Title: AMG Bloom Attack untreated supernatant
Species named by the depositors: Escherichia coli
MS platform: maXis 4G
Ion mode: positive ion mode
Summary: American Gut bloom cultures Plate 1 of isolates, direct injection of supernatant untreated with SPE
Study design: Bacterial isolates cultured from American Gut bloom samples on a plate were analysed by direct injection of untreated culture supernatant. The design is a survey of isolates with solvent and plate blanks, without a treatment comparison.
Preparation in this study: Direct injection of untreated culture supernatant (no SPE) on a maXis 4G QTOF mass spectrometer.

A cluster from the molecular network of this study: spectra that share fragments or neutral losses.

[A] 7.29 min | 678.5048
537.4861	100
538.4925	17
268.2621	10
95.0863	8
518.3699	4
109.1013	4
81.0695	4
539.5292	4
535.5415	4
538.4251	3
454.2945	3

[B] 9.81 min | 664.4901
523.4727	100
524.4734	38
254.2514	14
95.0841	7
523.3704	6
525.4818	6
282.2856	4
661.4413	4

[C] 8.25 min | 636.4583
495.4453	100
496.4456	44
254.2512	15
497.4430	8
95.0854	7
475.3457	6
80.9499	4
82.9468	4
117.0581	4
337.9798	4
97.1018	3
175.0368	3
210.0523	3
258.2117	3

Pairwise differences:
A - B: 14.0147 (+CH2)
B - C: 28.0318 (+C2H4)

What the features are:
B: Fragments are those of a phosphatidylethanolamine. Mass fits PE 30:0, C35H70NO8P, as [M+H]+.
A: Lipid: PE 31:0 (C36H72NO8P, [M+H]+).
C: Level 3: PE 28:0 | C33H66NO8P | [M+H]+. Only the total of carbons and double bonds is known.
